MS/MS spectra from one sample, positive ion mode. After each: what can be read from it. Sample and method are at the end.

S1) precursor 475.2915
229.155 999 C11H21N2O3+
70.065 802 C4H8N+
120.081 218 C8H10N+
72.081 153 C4H10N+
219.149 101 C13H19N2O+
86.096 62 C5H12N+
230.158 57
247.144 31
183.149 23
Annotation?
The ion is C25H39N4O5+. Class: Polypeptides. Eluted at 3.4 min.

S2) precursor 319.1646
166.086 999 C9H12NO2+
148.076 960 C9H10NO+
194.081 520 C10H12NO3+
273.159 257 C16H21N2O2+ loss of CH2O2
301.154 136 C17H21N2O3+ loss of H2O
167.090 55
149.079 49
124.076 47 C7H10NO+
176.071 45 C10H10NO2+
291.170 39
259.144 38
319.166 37 C17H23N2O4+ (precursor)
231.149 37
195.085 33
132.081 25
136.076 25
274.163 24
106.065 24
135.068 23
302.157 22
134.060 21
Which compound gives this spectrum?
C17H23N2O4+; most likely C17H22N2O4 as [M+H]+. No structure assigned. Eluted at 3.5 min.

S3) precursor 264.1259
218.121 999 C10H20NO2S+ loss of CH2O2
247.100 895 C11H19O4S+ loss of NH3
105.000 713 C3H5O2S+
97.101 643 C7H13+
201.094 531 C10H17O2S+ loss of CH5NO2
246.116 361 C11H20NO3S+ loss of H2O
172.115 338 C9H18NS+ loss of C2H4O4
264.126 250 C11H22NO4S+ (precursor)
86.990 232 C3H3OS+
114.128 226 C7H16N+
55.055 187 C4H7+
219.105 153 C10H19O3S+ loss of CH3NO
95.086 132 C7H11+
115.112 123 C7H15O+
87.026 112 C4H7S+
58.995 104 C2H3S+
125.096 80 C8H13O+
69.070 72 C5H9+
83.086 65 C6H11+
129.073 57 C7H13S+
248.103 55
219.125 53
124.076 40 C7H10NO+
76.022 40 C2H6NS+
88.039 40 C3H6NO2+
173.100 35
67.055 35
200.111 34
Best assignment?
C11H22NO4S+; most likely C11H21NO4S as [M+H]+. No structure assigned. Class: Carboxylic acids and derivatives. Eluted at 3.3 min.
Possible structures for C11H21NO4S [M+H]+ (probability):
CCCCCCC(SCC(N)C(=O)O)C(=O)O (in silico) (18%)
not listed (82%)

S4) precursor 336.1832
161.133 999 C12H17+
179.143 848 C12H19O+
86.096 611 C5H12N+
197.154 482 C12H21O2+
95.086 414 C7H11+
70.066 339 C4H8N+
81.070 298 C6H9+
84.081 259 C5H10N+
137.132 240 C10H17+
133.101 232 C10H13+
72.081 214 C4H10N+
119.086 210 C9H11+
336.182 172 C15H30NO5S+ (precursor)
122.027 163 C3H8NO2S+
319.156 161
135.116 136 C10H15+
120.081 126 C8H10N+
85.065 90 C5H9O+
99.080 83 C6H11O+
121.101 80 C9H13+
105.070 79 C8H9+
116.071 72 C5H10NO2+
83.085 70 C6H11+
97.065 70 C6H9O+
166.086 66 C9H12NO2+
136.120 63
93.070 63 C7H9+
229.125 59 C12H21O2S+
What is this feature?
C15H30NO5S+; most likely C15H29NO5S as [M+H]+. No structure assigned. Eluted at 3.2 min.

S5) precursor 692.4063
89.060 999 C4H9O2+
133.086 572 C6H13O3+
87.044 323 C4H7O2+
99.044 278 C5H7O2+
155.070 178 C8H11O3+
111.044 151 C6H7O2+
177.112 139 C8H17O4+
69.034 118 C4H5O+
83.049 72 C5H7O+
125.060 67 C7H9O2+
173.081 59 C8H13O4+
131.070 51 C6H11O3+
73.029 47 C3H5O2+
199.097 40 C10H15O4+
129.055 40 C6H9O3+
107.070 39
447.346 35
137.060 34
70.065 31
95.049 31
117.091 31
73.065 30
113.060 27
175.096 27
243.123 26
287.148 26
195.123 23
Best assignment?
C30H62NO16+; most likely C30H58O16 as [M+NH4]+. No structure assigned. Eluted at 3.1 min.

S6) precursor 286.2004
85.028 999 C4H5O2+
184.170 426 C11H22NO+
286.201 414 C15H28NO4+ (precursor)
227.128 124 C12H19O4+ loss of C3H9N
60.081 96 C3H10N+
97.101 53 C7H13+
127.112 24
86.032 23
144.102 22
125.096 22
What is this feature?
[M+H]+ of CAR 8:1, C15H27NO4 (rule-based lipid annotation). Eluted at 3.3 min.

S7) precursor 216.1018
216.102 999 C13H14NO2+ (precursor)
91.054 652 C7H7+
156.081 272 C11H10N+ loss of C2H4O2
174.091 173 C11H12NO+ loss of C2H2O
173.083 168 C11H11NO+•
198.091 125 C13H12NO+ loss of H2O
172.075 105 C11H10NO+ loss of C2H4O
117.070 90 C9H9+ loss of C4H5NO2
170.097 88 C12H12N+ loss of CH2O2
72.081 84
155.073 75 C11H9N+•
112.039 70 C5H6NO2+
138.055 62 C7H8NO2+ loss of C6H6
198.185 59
143.085 51 C11H11+ loss of C2H3NO2
180.081 51 C13H10N+ loss of 2 H2O
157.026 23
129.070 23
86.097 20
100.075 17
130.065 17
98.060 16
70.065 15
85.029 15
132.081 15
157.084 15
158.915 14
116.071 14
What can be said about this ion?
The ion is C13H14NO2+. Eluted at 3.4 min.

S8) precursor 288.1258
288.126 999 C13H22NO4S+ (precursor)
166.123 951 C10H16NO+
184.133 603 C10H18NO2+
183.084 563 C10H15OS+
167.107 438 C10H15O2+
99.080 437 C6H11O+
96.044 334 C5H6NO+
202.090 319 C9H16NO2S+ loss of C4H6O2
71.086 272 C5H11+
139.021 159 C7H7OS+
224.111 154 C12H18NOS+ loss of CH2O2 + H2O
107.086 145 C8H11+
99.026 128 C5H7S+
88.039 127 C3H6NO2+
122.027 117 C3H8NO2S+
58.995 111 C2H3S+
86.990 111 C3H3OS+
119.085 110 C9H11+
270.116 110 C13H20NO3S+ loss of H2O
76.022 102 C2H6NS+
147.080 92 C10H11O+
149.096 90 C10H13O+
98.096 88 C6H12N+
271.099 86 C13H19O4S+ loss of NH3
93.070 86 C7H9+
105.000 86 C3H5O2S+
79.054 84 C6H7+
86.097 81 C5H12N+
Which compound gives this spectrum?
The ion is C13H22NO4S+. Class: Carboxylic acids and derivatives. Eluted at 3.2 min.

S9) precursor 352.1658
159.092 999 C10H11N2+ tryptophan immonium
144.081 418 C10H10N+
335.139 400 C20H19N2O3+ loss of NH3
130.065 324 C9H8N+ indolylmethyl (quinolinium)
132.081 227 C9H10N+
120.081 214 C8H10N+ phenylalanine immonium
170.060 206 C11H8NO+
86.097 162
70.065 150
72.081 105
146.060 98 C9H8NO+
84.081 91
336.140 53
160.095 50
238.067 48
188.070 36 C11H10NO2+
129.102 25
Which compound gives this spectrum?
Neutral formula C20H21N3O3 ([M+H]+); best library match Trp-Phe, SMILES C(c1ccccc1)C(NC(=O)C(N)Cc1c[nH]c2ccccc12)C(=O)O. Class: Organic acids and derivatives / Carboxylic acids and derivatives. Eluted at 3.2 min.

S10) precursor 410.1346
410.135 999 C19H22F2N3O3S+ (precursor)
392.125 726 C19H20F2N3O2S+ loss of H2O
374.115 421 C19H18F2N3OS+ loss of 2 H2O
120.081 251 C8H10N+
86.096 182 C5H12N+
203.118 181
70.065 146 C4H8N+
104.053 112 C4H10NS+
217.137 108
393.129 100
251.121 95
84.081 72 C5H10N+
72.081 72 C4H10N+
172.115 57 C9H18NS+
132.081 56 C9H10N+
137.060 46 C8H9O2+
263.141 41
158.097 39
56.050 38 C3H6N+
110.071 37 C5H8N3+
375.116 37
216.113 34 C12H14N3O+
129.102 34 C6H13N2O+
244.109 33
245.132 33
197.081 32 C8H15F2OS+
116.070 29 C5H10NO2+
163.075 19
What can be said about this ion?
Formula C19H21F2N3O3S ([M+H]+), rings plus double bonds: 10. No structure assigned. Eluted at 3.3 min.

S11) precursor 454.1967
329.113 999 C17H17N2O5+
330.120 782 C17H18N2O5+•
454.197 478 C24H28N3O6+ (precursor)
311.102 373 C17H15N2O4+
312.109 279 C17H16N2O4+•
70.065 178 C4H8N+
86.097 122 C5H12N+
229.155 85 C11H21N2O3+
331.124 84
84.081 72 C5H10N+
436.188 72 C24H26N3O5+ loss of H2O
180.102 65 C10H14NO2+
120.081 65 C8H10N+
72.081 58 C4H10N+
166.086 55 C9H12NO2+
437.059 51
313.115 43
419.051 36
110.071 29
Identity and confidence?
Best ion formula, uncertain: C24H28N3O6+. This ion alone may not settle the call. Eluted at 3.4 min.

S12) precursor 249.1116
249.112 999 C14H17O4+ (precursor)
159.081 235 C11H11O+ loss of C3H6O3
187.075 194 C12H11O2+ loss of C2H6O2
131.086 111 C10H11+
204.078 103 C12H12O3+•
189.091 81 C12H13O2+ loss of C2H4O2
231.102 68 C14H15O3+ loss of H2O
161.096 68 C11H13O+ loss of C3H4O3
129.070 67 C10H9+
157.065 62 C11H9O+ loss of C3H8O3
171.080 46 C12H11O+ loss of C2H6O3
216.078 33 C13H12O3+•
199.075 32 C13H11O2+ loss of CH6O2
221.117 31 C13H17O3+ loss of CO
128.062 26 C10H8+•
175.075 26 C11H11O2+ loss of C3H6O2
170.072 25 C12H10O+•
203.071 23 C12H11O3+ loss of C2H6O
144.057 23
113.060 21 C6H9O2+
173.060 18 C11H9O2+ loss of C3H8O2
219.103 13
86.990 12
239.111 12
145.065 12 C10H9O+
141.069 11 C11H9+
84.081 11
143.086 11 C11H11+
Identity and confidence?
The ion is C14H17O4+. Eluted at 3.5 min.

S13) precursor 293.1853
120.081 999 C8H10N+
146.117 390 C7H16NO2+
86.096 336 C5H12N+
197.081 101
203.070 71
293.186 57 C16H25N2O3+ (precursor)
233.165 57 C14H21N2O+ loss of C2H4O2
84.081 47 C5H10N+
121.084 41
180.102 37
204.073 35
113.060 31
275.126 30
Identity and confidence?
C16H25N2O3+; most likely C16H24N2O3 as [M+H]+. No structure assigned. Class: Carboxylic acids and derivatives. Eluted at 3.3 min.
Possible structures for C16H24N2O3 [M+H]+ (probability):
COC(=O)C(CC(C)C)NC(=O)C(N)Cc1ccccc1 (46%)
COC(=O)C(Cc1ccccc1)NC(=O)C(N)CC(C)C (7%)
CCC(C)C(NC(=O)C(N)Cc1ccccc1)C(=O)OC (in silico) (3%)
not listed (44%)

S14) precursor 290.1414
123.117 999 C9H15+
81.070 895 C6H9+
122.027 439 C3H8NO2S+
67.055 389 C5H7+
169.122 143 C10H17O2+
272.131 109 C13H22NO3S+ loss of H2O
109.101 109 C8H13+
151.112 105 C10H15O+
226.126 103 C12H20NOS+ loss of CH2O2 + H2O
133.101 88 C10H13+
97.101 70 C7H13+
290.139 70 C13H24NO4S+ (precursor)
69.070 64 C5H9+
88.039 55 C3H6NO2+
244.137 55 C12H22NO2S+ loss of CH2O2
230.120 47 C11H20NO2S+ loss of C2H4O2
186.176 45
124.120 41
105.001 40 C3H5O2S+
55.055 40
95.086 39
84.081 38
86.097 38
73.029 37
93.070 37
107.085 37
83.086 35
76.022 33
Annotation?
C13H24NO4S+; most likely C13H23NO4S as [M+H]+. No structure assigned. Class: Carboxylic acids and derivatives. Eluted at 3.3 min.

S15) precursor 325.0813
325.082 999 C17H13N2O5+ (precursor)
279.076 865 C16H11N2O3+ loss of CH2O2
297.087 315 C16H13N2O4+ loss of CO
86.096 289
70.065 273
84.081 169
110.071 127
85.028 122 C4H5O2+
120.081 108
72.081 85
129.102 66
280.080 37
113.060 35
194.056 32
116.071 32
69.070 30
202.085 30
298.090 21
145.050 21
56.050 21
97.028 21
83.049 20
124.076 20
84.045 19
307.106 19
111.044 18
258.753 18
Best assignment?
Best ion formula, uncertain: C17H13N2O5+. Eluted at 3.1 min.

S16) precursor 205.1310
205.131 999 C10H18N2NaO+ (precursor)
178.120 724 C9H17NNaO+ loss of HCN
162.095 164
78.037 104
111.044 74
188.071 61
72.081 41 C4H10N+
86.097 38 C5H12N+
146.060 38
85.065 35 C5H9O+
139.982 34
84.081 27
179.123 27
116.053 23
57.070 22
186.056 21
151.070 20
56.965 18
120.019 18
84.044 17
88.039 16
141.978 16
Best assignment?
C10H18N2NaO+; most likely C10H18N2O as [M+Na]+. No structure assigned. This ion alone may not settle the call. Eluted at 3.2 min.

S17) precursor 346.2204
346.222 999 C17H32NO6+ (precursor)
85.029 747 C4H5O2+
173.129 610
203.128 579 C10H19O4+
86.096 479 C5H12N+
139.112 262 C9H15O+
146.118 236 C7H16NO2+
60.081 235 C3H10N+
287.148 179 C14H23O6+ loss of C3H9N
121.101 152 C9H13+
201.123 134
70.065 102 C4H8N+
166.050 88 C8H8NO3+
84.081 87 C5H10N+
185.117 75 C10H17O3+
120.081 68 C8H10N+
72.081 57 C4H10N+
144.102 56 C7H14NO2+
81.070 48 C6H9+
60.045 47 C2H6NO+
327.097 42
241.143 41 C13H21O4+
128.107 39 C7H14NO+
93.070 39 C7H9+
69.070 37 C5H9+
129.102 37
328.100 35
110.071 34
Which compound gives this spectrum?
Fragments are those of a acylcarnitine. Mass fits CAR 10:1;O2, C17H31NO6, as [M+H]+. Eluted at 3.1 min.

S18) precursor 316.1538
121.065 999 C8H9O+
137.060 493 C8H9O2+
138.091 415 C8H12NO+
297.086 190
86.097 179 C5H12N+
298.091 165
316.156 151 C18H22NO4+ (precursor)
84.081 125 C5H10N+
70.065 103 C4H8N+
149.059 100 C9H9O2+
215.070 99 C13H11O3+
72.081 84 C4H10N+
107.049 44 C7H7O+
93.070 43 C7H9+
151.075 40
110.072 38
169.065 36
187.076 34
85.028 33
122.068 32
197.060 29
166.050 29
105.033 28
298.154 24
299.099 21
182.977 20
86.990 20
Identity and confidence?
C18H22NO4+; most likely C18H21NO4 as [M+H]+. No structure assigned. Class: Phenols. Eluted at 3.4 min.
Possible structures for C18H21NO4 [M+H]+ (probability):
n-dihydroferuloyltyramine, COc1cc(CCC(=O)NCCc2ccc(O)cc2)ccc1O (45%)
not listed (55%)

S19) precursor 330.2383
86.097 999 C5H12N+
157.134 621 C8H17N2O+
146.118 489 C7H16NO2+
185.129 225 C9H17N2O2+
217.155 88 C10H21N2O3+
228.103 62
70.065 51 C4H8N+
84.081 40
271.097 33
69.070 31
182.097 31
72.081 31
87.100 31
144.081 27
158.138 27
147.121 23
313.115 22
85.028 22
239.071 21
Annotation?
C16H32N3O4+; most likely C16H31N3O4 as [M+H]+. No structure assigned. Class: Polypeptides. Eluted at 3.2 min.

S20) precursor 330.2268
330.228 999 C17H32NO5+ (precursor)
109.101 844 C8H13+
85.028 475 C4H5O2+
127.112 396 C8H15O+
120.081 229 C8H10N+
67.055 190 C5H7+
60.081 165 C3H10N+
86.096 127 C5H12N+
70.065 122 C4H8N+
110.071 106
197.071 103
271.154 83 C14H23O5+ loss of C3H9N
312.253 78
84.081 71 C5H10N+
141.127 69 C9H17O+
169.122 68 C10H17O2+
72.081 40 C4H10N+
145.049 39 C6H9O4+
81.070 35 C6H9+
294.243 33
144.102 31
110.105 29
187.134 27
121.084 23
116.070 22
130.065 22
151.112 21
198.074 21
Best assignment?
[M+H]+ of CAR 10:1;O, C17H31NO5 (rule-based lipid annotation). Eluted at 3.5 min.

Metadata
Species: Homo sapiens
MS platform: Q Exactive
Study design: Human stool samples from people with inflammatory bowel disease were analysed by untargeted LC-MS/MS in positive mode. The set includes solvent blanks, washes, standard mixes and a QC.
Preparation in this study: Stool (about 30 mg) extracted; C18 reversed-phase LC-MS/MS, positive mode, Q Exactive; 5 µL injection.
Run details: clinical group: inflammatory bowel disease; method: C18 reversed-phase, positive mode, Q Exactive; material: feces
Dataset: SEED - Hyperbaric
Accession: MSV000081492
